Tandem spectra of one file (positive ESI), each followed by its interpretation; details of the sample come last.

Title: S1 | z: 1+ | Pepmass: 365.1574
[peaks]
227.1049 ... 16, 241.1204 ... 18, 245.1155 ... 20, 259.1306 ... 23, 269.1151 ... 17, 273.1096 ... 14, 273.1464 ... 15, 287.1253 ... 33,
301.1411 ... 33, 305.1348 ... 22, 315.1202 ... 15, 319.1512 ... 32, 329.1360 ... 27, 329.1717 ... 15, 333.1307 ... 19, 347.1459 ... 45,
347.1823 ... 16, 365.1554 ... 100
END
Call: The ion is C19H25O7+. Estimated probability 1.00. Retention time: 310 s.
Peak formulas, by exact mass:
- 227.1049: C15H15O2+
- 241.1204: C16H17O2+
- 245.1155: C15H17O3+
- 259.1306: C16H19O3+
- 269.1151: C17H17O3+
- 273.1096: C16H17O4+
- 273.1464: C17H21O3+
- 287.1253: C17H19O4+
- 301.1411: C18H21O4+
- 315.1202: C18H19O5+
- 319.1512: C18H23O5+
- 329.1360: C19H21O5+
- 333.1307: C18H21O6+
- 347.1459: C19H23O6+
- 365.1554: C19H25O7+ precursor

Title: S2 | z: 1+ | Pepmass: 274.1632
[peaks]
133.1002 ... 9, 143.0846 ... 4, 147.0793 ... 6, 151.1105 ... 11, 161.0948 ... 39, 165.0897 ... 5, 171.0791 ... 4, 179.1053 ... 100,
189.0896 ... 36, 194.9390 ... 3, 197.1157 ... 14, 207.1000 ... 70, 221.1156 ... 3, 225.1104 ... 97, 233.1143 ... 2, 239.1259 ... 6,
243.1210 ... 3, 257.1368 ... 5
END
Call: The ion is C13H24NO5+. Estimated probability 1.00. Retention time: 311 s.
Peak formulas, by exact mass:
- 133.1002: C10H13+
- 147.0793: C10H11O+
- 151.1105: C10H15O+
- 161.0948: C11H13O+
- 165.0897: C10H13O2+
- 171.0791: C12H11O+
- 179.1053: C11H15O2+
- 189.0896: C12H13O2+
- 197.1157: C11H17O3+
- 207.1000: C12H15O3+
- 225.1104: C12H17O4+
- 239.1259: C13H19O4+
- 257.1368: C13H21O5+

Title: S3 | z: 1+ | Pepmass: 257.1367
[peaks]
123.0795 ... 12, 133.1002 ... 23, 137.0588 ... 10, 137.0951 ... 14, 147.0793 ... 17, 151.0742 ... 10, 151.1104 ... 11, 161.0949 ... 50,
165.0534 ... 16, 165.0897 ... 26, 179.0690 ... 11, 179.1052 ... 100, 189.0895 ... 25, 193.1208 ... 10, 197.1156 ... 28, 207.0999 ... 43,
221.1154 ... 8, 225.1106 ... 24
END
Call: Likely formula C13H20O5 ([M+H]+, ion C13H21O5+). Estimated probability 0.85. Retention time: 311 s.
Peak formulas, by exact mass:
- 123.0795: C8H11O+
- 133.1002: C10H13+
- 137.0588: C8H9O2+
- 137.0951: C9H13O+
- 147.0793: C10H11O+
- 151.0742: C9H11O2+
- 151.1104: C10H15O+
- 161.0949: C11H13O+
- 165.0897: C10H13O2+
- 179.0690: C10H11O3+
- 179.1052: C11H15O2+
- 189.0895: C12H13O2+
- 193.1208: C12H17O2+
- 197.1156: C11H17O3+
- 207.0999: C12H15O3+
- 221.1154: C13H17O3+
- 225.1106: C12H17O4+

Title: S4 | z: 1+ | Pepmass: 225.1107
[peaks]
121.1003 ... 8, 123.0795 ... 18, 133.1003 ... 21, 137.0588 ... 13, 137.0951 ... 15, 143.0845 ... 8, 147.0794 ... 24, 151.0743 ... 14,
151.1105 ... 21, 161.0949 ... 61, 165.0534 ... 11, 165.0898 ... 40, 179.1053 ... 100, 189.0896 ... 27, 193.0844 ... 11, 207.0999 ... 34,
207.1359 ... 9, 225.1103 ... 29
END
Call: The ion is C12H17O4+. Estimated probability 1.00. Retention time: 311 s.
Peak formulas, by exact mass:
- 121.1003: C9H13+
- 123.0795: C8H11O+
- 133.1003: C10H13+
- 137.0588: C8H9O2+
- 137.0951: C9H13O+
- 143.0845: C11H11+
- 147.0794: C10H11O+
- 151.0743: C9H11O2+
- 151.1105: C10H15O+
- 161.0949: C11H13O+
- 165.0534: C9H9O3+
- 165.0898: C10H13O2+
- 179.1053: C11H15O2+
- 189.0896: C12H13O2+
- 193.0844: C11H13O3+
- 207.0999: C12H15O3+
- 225.1103: C12H17O4+ precursor

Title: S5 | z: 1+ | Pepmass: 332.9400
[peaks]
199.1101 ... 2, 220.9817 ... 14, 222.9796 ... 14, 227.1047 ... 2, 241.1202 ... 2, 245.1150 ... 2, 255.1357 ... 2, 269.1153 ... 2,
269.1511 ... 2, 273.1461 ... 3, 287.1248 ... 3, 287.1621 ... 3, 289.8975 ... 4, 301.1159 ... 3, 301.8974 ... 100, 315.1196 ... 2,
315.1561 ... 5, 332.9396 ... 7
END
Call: Unknown. Retention time: 314 s.

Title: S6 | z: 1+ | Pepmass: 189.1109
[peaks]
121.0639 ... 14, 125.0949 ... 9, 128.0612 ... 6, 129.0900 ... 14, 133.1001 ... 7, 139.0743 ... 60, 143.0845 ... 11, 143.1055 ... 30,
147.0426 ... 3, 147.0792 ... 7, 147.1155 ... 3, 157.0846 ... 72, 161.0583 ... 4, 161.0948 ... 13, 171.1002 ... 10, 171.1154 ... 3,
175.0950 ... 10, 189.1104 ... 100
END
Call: Likely formula C9H16O4 ([M+H]+, ion C9H17O4+). Estimated probability 0.96. Retention time: 315 s.
Peak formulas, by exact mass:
- 121.0639: C8H9O+
- 125.0949: C8H13O+
- 129.0900: C7H13O2+
- 139.0743: C8H11O2+
- 143.1055: C8H15O2+
- 157.0846: C8H13O3+
- 171.1002: C9H15O3+
- 175.0950: C8H15O4+
- 189.1104: C9H17O4+ precursor
Ranked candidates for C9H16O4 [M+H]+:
- Suberic acid monomethyl ester, COC(=O)CCCCCCC(=O)O 0.06
- Azelaic acid, O=C(O)CCCCCCCC(=O)O 0.06
- not listed 0.88

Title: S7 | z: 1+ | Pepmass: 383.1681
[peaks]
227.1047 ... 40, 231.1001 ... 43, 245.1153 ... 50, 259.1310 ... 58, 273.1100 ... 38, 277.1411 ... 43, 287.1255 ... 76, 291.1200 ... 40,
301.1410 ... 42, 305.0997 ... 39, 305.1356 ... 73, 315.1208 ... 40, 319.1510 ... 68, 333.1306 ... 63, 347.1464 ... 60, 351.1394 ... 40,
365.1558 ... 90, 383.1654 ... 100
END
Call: Likely formula C19H26O8 ([M+H]+, ion C19H27O8+). Estimated probability 0.96. Retention time: 316 s.
Peak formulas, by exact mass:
- 231.1001: C14H15O3+
- 245.1153: C15H17O3+
- 259.1310: C16H19O3+
- 273.1100: C16H17O4+
- 277.1411: C16H21O4+
- 287.1255: C17H19O4+
- 291.1200: C16H19O5+
- 301.1410: C18H21O4+
- 305.0997: C16H17O6+
- 305.1356: C17H21O5+
- 315.1208: C18H19O5+
- 319.1510: C18H23O5+
- 333.1306: C18H21O6+
- 347.1464: C19H23O6+
- 365.1558: C19H25O7+
- 383.1654: C19H27O8+ precursor

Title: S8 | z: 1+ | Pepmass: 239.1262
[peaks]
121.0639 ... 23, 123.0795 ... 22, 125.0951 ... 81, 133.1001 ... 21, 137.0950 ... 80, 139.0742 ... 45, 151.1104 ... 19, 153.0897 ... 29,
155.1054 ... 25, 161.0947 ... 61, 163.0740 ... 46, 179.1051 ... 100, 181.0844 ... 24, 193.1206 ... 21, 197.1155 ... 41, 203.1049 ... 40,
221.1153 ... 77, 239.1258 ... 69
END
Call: Likely formula C13H18O4 ([M+H]+, ion C13H19O4+). Estimated probability 0.92. Retention time: 316 s.
Peak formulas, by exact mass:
- 121.0639: C8H9O+
- 123.0795: C8H11O+
- 125.0951: C8H13O+
- 133.1001: C10H13+
- 137.0950: C9H13O+
- 139.0742: C8H11O2+
- 151.1104: C10H15O+
- 153.0897: C9H13O2+
- 155.1054: C9H15O2+
- 161.0947: C11H13O+
- 163.0740: C10H11O2+
- 179.1051: C11H15O2+
- 181.0844: C10H13O3+
- 193.1206: C12H17O2+
- 197.1155: C11H17O3+
- 203.1049: C13H15O2+
- 221.1153: C13H17O3+
- 239.1258: C13H19O4+ precursor

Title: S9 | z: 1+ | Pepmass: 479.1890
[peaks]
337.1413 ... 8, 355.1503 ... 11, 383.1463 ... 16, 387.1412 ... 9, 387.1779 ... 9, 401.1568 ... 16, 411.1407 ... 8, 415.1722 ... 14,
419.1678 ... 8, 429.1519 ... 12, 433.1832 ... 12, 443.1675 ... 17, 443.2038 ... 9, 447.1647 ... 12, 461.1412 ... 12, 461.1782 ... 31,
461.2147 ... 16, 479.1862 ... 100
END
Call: The ion is C24H31O10+. Estimated probability 0.91. Retention time: 317 s.
Peak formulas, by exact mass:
- 337.1413: C21H21O4+
- 355.1503: C21H23O5+
- 383.1463: C22H23O6+
- 387.1412: C21H23O7+
- 387.1779: C22H27O6+
- 401.1568: C22H25O7+
- 411.1407: C23H23O7+
- 415.1722: C23H27O7+
- 419.1678: C22H27O8+
- 429.1519: C23H25O8+
- 433.1832: C23H29O8+
- 443.1675: C24H27O8+
- 461.1782: C24H29O9+
- 479.1862: C24H31O10+ precursor

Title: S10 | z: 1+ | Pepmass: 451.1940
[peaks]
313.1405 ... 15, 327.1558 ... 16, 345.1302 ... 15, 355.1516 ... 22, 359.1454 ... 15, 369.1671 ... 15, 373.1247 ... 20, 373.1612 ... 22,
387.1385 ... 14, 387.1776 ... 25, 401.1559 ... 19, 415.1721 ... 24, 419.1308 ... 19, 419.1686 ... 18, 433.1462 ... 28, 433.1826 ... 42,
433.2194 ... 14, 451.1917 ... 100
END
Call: The ion is C23H31O9+. Estimated probability 0.96. Retention time: 318 s.
Peak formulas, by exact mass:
- 313.1405: C19H21O4+
- 327.1558: C20H23O4+
- 345.1302: C19H21O6+
- 355.1516: C21H23O5+
- 359.1454: C20H23O6+
- 369.1671: C22H25O5+
- 373.1247: C20H21O7+
- 373.1612: C21H25O6+
- 387.1776: C22H27O6+
- 401.1559: C22H25O7+
- 415.1721: C23H27O7+
- 433.1826: C23H29O8+
- 451.1917: C23H31O9+ precursor

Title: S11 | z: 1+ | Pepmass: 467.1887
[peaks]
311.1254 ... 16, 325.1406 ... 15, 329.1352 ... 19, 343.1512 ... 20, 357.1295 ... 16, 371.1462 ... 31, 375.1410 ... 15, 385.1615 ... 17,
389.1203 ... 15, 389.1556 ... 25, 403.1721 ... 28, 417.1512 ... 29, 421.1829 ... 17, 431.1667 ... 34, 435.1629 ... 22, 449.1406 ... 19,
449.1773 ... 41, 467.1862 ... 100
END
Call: The ion is C23H31O10+. Estimated probability 0.99. Retention time: 319 s.
Peak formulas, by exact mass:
- 325.1406: C20H21O4+
- 329.1352: C19H21O5+
- 343.1512: C20H23O5+
- 357.1295: C20H21O6+
- 371.1462: C21H23O6+
- 375.1410: C20H23O7+
- 385.1615: C22H25O6+
- 389.1203: C20H21O8+
- 389.1556: C21H25O7+
- 403.1721: C22H27O7+
- 417.1512: C22H25O8+
- 421.1829: C22H29O8+
- 431.1667: C23H27O8+
- 435.1629: C22H27O9+
- 449.1773: C23H29O9+
- 467.1862: C23H31O10+ precursor

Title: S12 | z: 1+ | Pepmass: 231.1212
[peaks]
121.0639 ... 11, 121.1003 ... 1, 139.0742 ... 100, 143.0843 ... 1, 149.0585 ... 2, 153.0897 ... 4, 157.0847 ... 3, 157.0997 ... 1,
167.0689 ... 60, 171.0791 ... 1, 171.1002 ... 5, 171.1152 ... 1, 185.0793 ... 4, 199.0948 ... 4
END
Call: Likely formula C11H18O5 ([M+H]+, ion C11H19O5+). Estimated probability 0.97. Retention time: 321 s.
Peak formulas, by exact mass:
- 121.0639: C8H9O+
- 139.0742: C8H11O2+
- 153.0897: C9H13O2+
- 167.0689: C9H11O3+
- 171.1002: C9H15O3+
- 185.0793: C9H13O4+
- 199.0948: C10H15O4+
Ranked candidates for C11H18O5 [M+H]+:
- dimethyl 4-oxononanedioate, COC(=O)CCCCC(=O)CCC(=O)OC 0.18
- not listed 0.82

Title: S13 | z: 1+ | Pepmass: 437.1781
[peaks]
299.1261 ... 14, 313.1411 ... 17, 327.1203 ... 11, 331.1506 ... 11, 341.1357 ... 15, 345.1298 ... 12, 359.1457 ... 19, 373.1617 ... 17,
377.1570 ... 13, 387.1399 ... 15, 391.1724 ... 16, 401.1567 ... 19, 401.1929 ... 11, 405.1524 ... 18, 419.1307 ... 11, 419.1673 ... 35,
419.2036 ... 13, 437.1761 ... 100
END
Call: Likely formula C22H28O9 ([M+H]+, ion C22H29O9+). Estimated probability 0.89. Retention time: 321 s.
Peak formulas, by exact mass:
- 299.1261: C18H19O4+
- 313.1411: C19H21O4+
- 327.1203: C19H19O5+
- 331.1506: C19H23O5+
- 341.1357: C20H21O5+
- 345.1298: C19H21O6+
- 359.1457: C20H23O6+
- 373.1617: C21H25O6+
- 377.1570: C20H25O7+
- 387.1399: C21H23O7+
- 391.1724: C21H27O7+
- 401.1567: C22H25O7+
- 405.1524: C21H25O8+
- 419.1673: C22H27O8+
- 437.1761: C22H29O9+ precursor

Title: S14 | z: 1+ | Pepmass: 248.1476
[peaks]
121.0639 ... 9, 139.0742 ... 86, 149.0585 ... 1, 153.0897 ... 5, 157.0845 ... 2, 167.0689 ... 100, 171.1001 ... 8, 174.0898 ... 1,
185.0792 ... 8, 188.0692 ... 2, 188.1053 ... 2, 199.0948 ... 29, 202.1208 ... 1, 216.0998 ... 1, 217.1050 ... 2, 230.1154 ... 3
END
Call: Likely formula C11H18O5 ([M+NH4]+, ion C11H22NO5+). Class: Keto acids and derivatives. Estimated probability 0.98. Retention time: 322 s.
Peak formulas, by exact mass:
- 121.0639: C8H9O+
- 139.0742: C8H11O2+
- 153.0897: C9H13O2+
- 167.0689: C9H11O3+
- 171.1001: C9H15O3+
- 185.0792: C9H13O4+
- 199.0948: C10H15O4+

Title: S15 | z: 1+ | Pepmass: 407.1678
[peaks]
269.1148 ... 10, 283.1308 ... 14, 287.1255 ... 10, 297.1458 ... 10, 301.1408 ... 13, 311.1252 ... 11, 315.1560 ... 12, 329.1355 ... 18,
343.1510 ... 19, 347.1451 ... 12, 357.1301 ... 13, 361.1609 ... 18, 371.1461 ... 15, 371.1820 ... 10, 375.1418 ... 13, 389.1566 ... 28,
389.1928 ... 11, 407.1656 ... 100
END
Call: Best ion formula, uncertain: C21H27O8+. Estimated probability 0.88. Retention time: 322 s.
Peak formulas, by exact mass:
- 269.1148: C17H17O3+
- 283.1308: C18H19O3+
- 287.1255: C17H19O4+
- 297.1458: C19H21O3+
- 301.1408: C18H21O4+
- 311.1252: C19H19O4+
- 315.1560: C19H23O4+
- 329.1355: C19H21O5+
- 343.1510: C20H23O5+
- 347.1451: C19H23O6+
- 357.1301: C20H21O6+
- 361.1609: C20H25O6+
- 371.1461: C21H23O6+
- 375.1418: C20H23O7+
- 389.1566: C21H25O7+
- 407.1656: C21H27O8+ precursor

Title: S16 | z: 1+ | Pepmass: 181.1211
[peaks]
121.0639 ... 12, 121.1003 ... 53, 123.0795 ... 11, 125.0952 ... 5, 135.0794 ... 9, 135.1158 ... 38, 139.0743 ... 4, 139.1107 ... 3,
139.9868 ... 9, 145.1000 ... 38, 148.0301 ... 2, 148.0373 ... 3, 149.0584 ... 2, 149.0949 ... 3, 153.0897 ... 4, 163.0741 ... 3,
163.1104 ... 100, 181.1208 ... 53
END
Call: The ion is C11H17O2+. May be an in-source fragment. Estimated probability 1.00. Retention time: 322 s.
Peak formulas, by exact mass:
- 121.0639: C8H9O+
- 121.1003: C9H13+
- 123.0795: C8H11O+
- 125.0952: C8H13O+
- 135.0794: C9H11O+
- 135.1158: C10H15+
- 139.0743: C8H11O2+
- 145.1000: C11H13+
- 163.1104: C11H15O+
- 181.1208: C11H17O2+ precursor

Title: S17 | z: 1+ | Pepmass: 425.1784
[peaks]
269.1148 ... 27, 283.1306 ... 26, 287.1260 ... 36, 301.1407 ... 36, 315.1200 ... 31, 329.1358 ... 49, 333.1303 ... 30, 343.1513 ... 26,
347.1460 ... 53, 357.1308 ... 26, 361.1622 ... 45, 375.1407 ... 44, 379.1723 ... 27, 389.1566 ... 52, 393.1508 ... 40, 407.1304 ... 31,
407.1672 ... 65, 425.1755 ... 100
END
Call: Likely formula C21H28O9 ([M+H]+, ion C21H29O9+). Estimated probability 0.96. Retention time: 323 s.
Peak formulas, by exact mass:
- 283.1306: C18H19O3+
- 287.1260: C17H19O4+
- 301.1407: C18H21O4+
- 315.1200: C18H19O5+
- 329.1358: C19H21O5+
- 333.1303: C18H21O6+
- 343.1513: C20H23O5+
- 347.1460: C19H23O6+
- 357.1308: C20H21O6+
- 361.1622: C20H25O6+
- 375.1407: C20H23O7+
- 379.1723: C20H27O7+
- 389.1566: C21H25O7+
- 393.1508: C20H25O8+
- 407.1672: C21H27O8+
- 425.1755: C21H29O9+ precursor

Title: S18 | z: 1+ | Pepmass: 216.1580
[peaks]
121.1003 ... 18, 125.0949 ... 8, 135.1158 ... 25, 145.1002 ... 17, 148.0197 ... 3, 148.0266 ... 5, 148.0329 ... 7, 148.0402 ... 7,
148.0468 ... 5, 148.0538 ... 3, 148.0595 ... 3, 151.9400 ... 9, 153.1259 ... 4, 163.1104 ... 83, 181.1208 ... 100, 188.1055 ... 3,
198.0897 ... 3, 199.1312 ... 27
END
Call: Likely formula C11H18O3 ([M+NH4]+, ion C11H22NO3+). Estimated probability 0.94. Retention time: 323 s.
Peak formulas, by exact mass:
- 121.1003: C9H13+
- 125.0949: C8H13O+
- 135.1158: C10H15+
- 145.1002: C11H13+
- 153.1259: C10H17O+
- 163.1104: C11H15O+
- 181.1208: C11H17O2+
- 199.1312: C11H19O3+
Ranked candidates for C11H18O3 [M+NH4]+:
- CCC(=O)CCCCC1CCC(=O)O1 (in silico) 0.13
- 5-(6-oxoheptyl)oxolan-2-one, CC(=O)CCCCCC1CCC(=O)O1 0.06
- not listed 0.81

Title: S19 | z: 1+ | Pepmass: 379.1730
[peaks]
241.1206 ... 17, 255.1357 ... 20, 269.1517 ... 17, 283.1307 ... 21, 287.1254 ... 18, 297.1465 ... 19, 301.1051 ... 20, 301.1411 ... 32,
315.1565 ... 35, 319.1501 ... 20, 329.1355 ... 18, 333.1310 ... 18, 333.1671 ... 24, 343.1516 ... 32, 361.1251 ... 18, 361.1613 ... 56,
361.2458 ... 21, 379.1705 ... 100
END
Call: The ion is C20H27O7+. Estimated probability 1.00. Retention time: 324 s.
Peak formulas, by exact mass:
- 241.1206: C16H17O2+
- 255.1357: C17H19O2+
- 269.1517: C18H21O2+
- 283.1307: C18H19O3+
- 287.1254: C17H19O4+
- 297.1465: C19H21O3+
- 301.1051: C17H17O5+
- 301.1411: C18H21O4+
- 315.1565: C19H23O4+
- 329.1355: C19H21O5+
- 333.1310: C18H21O6+
- 333.1671: C19H25O5+
- 343.1516: C20H23O5+
- 361.1613: C20H25O6+
- 379.1705: C20H27O7+ precursor

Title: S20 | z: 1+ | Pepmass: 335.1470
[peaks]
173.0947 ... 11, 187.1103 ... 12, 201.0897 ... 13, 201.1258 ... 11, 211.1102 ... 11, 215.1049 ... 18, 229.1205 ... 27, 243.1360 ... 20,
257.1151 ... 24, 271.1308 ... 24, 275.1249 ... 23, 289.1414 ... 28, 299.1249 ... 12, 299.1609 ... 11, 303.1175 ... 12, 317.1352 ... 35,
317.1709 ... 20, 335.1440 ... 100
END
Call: No annotation. Retention time: 325 s.

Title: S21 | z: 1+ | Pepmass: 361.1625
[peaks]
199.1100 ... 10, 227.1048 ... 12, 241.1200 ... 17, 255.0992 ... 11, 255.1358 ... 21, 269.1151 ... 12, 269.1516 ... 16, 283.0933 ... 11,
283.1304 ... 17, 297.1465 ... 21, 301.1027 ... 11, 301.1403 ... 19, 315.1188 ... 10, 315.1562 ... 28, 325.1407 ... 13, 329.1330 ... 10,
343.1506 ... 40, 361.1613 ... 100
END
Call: The ion is C20H25O6+. May be an in-source fragment. Estimated probability 0.99. Retention time: 325 s.
Peak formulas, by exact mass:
- 199.1100: C14H15O+
- 227.1048: C15H15O2+
- 241.1200: C16H17O2+
- 255.0992: C16H15O3+
- 255.1358: C17H19O2+
- 269.1151: C17H17O3+
- 269.1516: C18H21O2+
- 283.0933: C17H15O4+
- 283.1304: C18H19O3+
- 297.1465: C19H21O3+
- 301.1403: C18H21O4+
- 315.1562: C19H23O4+
- 325.1407: C20H21O4+
- 343.1506: C20H23O5+
- 361.1613: C20H25O6+ precursor

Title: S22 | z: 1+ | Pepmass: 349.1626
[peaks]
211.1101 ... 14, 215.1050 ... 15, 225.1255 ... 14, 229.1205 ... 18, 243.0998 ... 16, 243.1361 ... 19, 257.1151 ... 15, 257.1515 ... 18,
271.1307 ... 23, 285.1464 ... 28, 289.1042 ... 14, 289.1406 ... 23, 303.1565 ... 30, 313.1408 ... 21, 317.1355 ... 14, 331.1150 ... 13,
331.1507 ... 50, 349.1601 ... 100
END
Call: The ion is C19H25O6+. Estimated probability 1.00. Retention time: 327 s.
Peak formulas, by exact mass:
- 211.1101: C15H15O+
- 215.1050: C14H15O2+
- 225.1255: C16H17O+
- 229.1205: C15H17O2+
- 243.0998: C15H15O3+
- 243.1361: C16H19O2+
- 257.1151: C16H17O3+
- 257.1515: C17H21O2+
- 271.1307: C17H19O3+
- 285.1464: C18H21O3+
- 289.1042: C16H17O5+
- 289.1406: C17H21O4+
- 303.1565: C18H23O4+
- 313.1408: C19H21O4+
- 317.1355: C18H21O5+
- 331.1507: C19H23O5+
- 349.1601: C19H25O6+ precursor

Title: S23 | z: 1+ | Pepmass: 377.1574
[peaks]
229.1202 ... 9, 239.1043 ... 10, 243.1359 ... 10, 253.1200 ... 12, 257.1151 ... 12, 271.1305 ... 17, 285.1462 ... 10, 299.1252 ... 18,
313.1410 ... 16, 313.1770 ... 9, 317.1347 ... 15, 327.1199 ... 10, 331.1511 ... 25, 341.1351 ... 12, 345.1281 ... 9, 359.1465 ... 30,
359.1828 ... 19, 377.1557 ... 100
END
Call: The ion is C20H25O7+. Estimated probability 1.00. Retention time: 328 s.
Peak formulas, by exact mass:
- 229.1202: C15H17O2+
- 239.1043: C16H15O2+
- 243.1359: C16H19O2+
- 253.1200: C17H17O2+
- 257.1151: C16H17O3+
- 271.1305: C17H19O3+
- 285.1462: C18H21O3+
- 299.1252: C18H19O4+
- 313.1410: C19H21O4+
- 327.1199: C19H19O5+
- 331.1511: C19H23O5+
- 341.1351: C20H21O5+
- 359.1465: C20H23O6+
- 377.1557: C20H25O7+ precursor

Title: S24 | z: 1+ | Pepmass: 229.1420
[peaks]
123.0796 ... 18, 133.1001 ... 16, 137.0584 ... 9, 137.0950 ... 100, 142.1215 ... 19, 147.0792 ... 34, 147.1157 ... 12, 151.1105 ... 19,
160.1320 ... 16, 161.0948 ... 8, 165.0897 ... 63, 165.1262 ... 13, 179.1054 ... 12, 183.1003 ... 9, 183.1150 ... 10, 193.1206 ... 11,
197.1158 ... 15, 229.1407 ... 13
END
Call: Likely formula C12H20O4 ([M+H]+, ion C12H21O4+). Estimated probability 0.96. Retention time: 330 s.
Peak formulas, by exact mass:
- 123.0796: C8H11O+
- 133.1001: C10H13+
- 137.0950: C9H13O+
- 147.0792: C10H11O+
- 147.1157: C11H15+
- 151.1105: C10H15O+
- 161.0948: C11H13O+
- 165.0897: C10H13O2+
- 165.1262: C11H17O+
- 179.1054: C11H15O2+
- 183.1003: C10H15O3+
- 193.1206: C12H17O2+
- 197.1158: C11H17O3+
- 229.1407: C12H21O4+ precursor

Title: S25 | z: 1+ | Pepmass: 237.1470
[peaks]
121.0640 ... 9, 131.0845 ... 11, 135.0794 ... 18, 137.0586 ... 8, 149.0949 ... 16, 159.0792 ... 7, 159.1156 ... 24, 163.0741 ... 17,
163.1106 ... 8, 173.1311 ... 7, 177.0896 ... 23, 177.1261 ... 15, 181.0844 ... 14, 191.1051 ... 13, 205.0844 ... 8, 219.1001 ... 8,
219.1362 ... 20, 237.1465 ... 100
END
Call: Likely formula C14H20O3 ([M+H]+, ion C14H21O3+). Estimated probability 0.84. Retention time: 331 s.
Peak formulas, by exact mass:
- 121.0640: C8H9O+
- 131.0845: C10H11+
- 135.0794: C9H11O+
- 137.0586: C8H9O2+
- 149.0949: C10H13O+
- 159.0792: C11H11O+
- 159.1156: C12H15+
- 163.0741: C10H11O2+
- 163.1106: C11H15O+
- 173.1311: C13H17+
- 177.0896: C11H13O2+
- 177.1261: C12H17O+
- 181.0844: C10H13O3+
- 191.1051: C12H15O2+
- 219.1362: C14H19O2+
- 237.1465: C14H21O3+ precursor

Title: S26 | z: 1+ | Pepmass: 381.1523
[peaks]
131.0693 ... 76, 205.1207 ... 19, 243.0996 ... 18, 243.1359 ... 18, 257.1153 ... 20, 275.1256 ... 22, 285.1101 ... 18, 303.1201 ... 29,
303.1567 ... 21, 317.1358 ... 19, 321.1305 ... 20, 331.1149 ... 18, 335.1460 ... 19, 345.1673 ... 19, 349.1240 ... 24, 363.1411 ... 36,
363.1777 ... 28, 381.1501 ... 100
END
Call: Likely formula C19H24O8 ([M+H]+, ion C19H25O8+). Estimated probability 0.88. Retention time: 331 s.
Peak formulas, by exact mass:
- 131.0693: C6H11O3+
- 205.1207: C13H17O2+
- 243.0996: C15H15O3+
- 243.1359: C16H19O2+
- 257.1153: C16H17O3+
- 275.1256: C16H19O4+
- 285.1101: C17H17O4+
- 303.1201: C17H19O5+
- 303.1567: C18H23O4+
- 317.1358: C18H21O5+
- 321.1305: C17H21O6+
- 331.1149: C18H19O6+
- 335.1460: C18H23O6+
- 363.1411: C19H23O7+
- 381.1501: C19H25O8+ precursor

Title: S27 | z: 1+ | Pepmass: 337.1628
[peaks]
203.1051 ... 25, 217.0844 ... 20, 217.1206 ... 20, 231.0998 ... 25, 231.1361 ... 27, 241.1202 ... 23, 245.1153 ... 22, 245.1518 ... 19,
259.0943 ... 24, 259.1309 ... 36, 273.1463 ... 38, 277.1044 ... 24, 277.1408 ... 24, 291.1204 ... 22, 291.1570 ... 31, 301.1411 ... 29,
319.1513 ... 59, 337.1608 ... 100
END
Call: Likely formula C18H24O6 ([M+H]+, ion C18H25O6+). Estimated probability 0.93. Retention time: 332 s.
Peak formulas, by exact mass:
- 203.1051: C13H15O2+
- 217.0844: C13H13O3+
- 217.1206: C14H17O2+
- 231.0998: C14H15O3+
- 231.1361: C15H19O2+
- 241.1202: C16H17O2+
- 245.1153: C15H17O3+
- 245.1518: C16H21O2+
- 259.0943: C15H15O4+
- 259.1309: C16H19O3+
- 273.1463: C17H21O3+
- 277.1044: C15H17O5+
- 277.1408: C16H21O4+
- 291.1204: C16H19O5+
- 291.1570: C17H23O4+
- 301.1411: C18H21O4+
- 319.1513: C18H23O5+
- 337.1608: C18H25O6+ precursor

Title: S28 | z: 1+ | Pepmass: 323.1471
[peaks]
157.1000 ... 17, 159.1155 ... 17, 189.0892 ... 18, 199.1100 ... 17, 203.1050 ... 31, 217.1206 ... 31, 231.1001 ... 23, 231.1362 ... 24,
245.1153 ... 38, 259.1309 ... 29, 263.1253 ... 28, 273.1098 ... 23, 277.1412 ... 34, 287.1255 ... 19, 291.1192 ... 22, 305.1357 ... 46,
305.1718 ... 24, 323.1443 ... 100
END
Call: No confident match or formula. Retention time: 333 s.

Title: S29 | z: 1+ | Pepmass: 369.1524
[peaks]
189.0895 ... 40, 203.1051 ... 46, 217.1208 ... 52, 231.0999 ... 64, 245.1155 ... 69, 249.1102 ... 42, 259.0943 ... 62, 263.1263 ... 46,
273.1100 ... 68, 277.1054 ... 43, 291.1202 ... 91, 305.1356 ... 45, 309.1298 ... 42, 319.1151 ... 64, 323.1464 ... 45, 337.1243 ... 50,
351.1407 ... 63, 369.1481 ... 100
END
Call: Not annotated. Retention time: 333 s.

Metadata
Listed for the study as a whole: Synechococcus, environmental samples
Acquired on: Orbitrap Fusion
Preparation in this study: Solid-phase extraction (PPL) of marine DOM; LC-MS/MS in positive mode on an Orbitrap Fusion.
This injection: material: marine DOM (PPL extract); method: positive mode MS2, Orbitrap Fusion
Dataset: DOM Interlab-LCMS 2021 - lab20
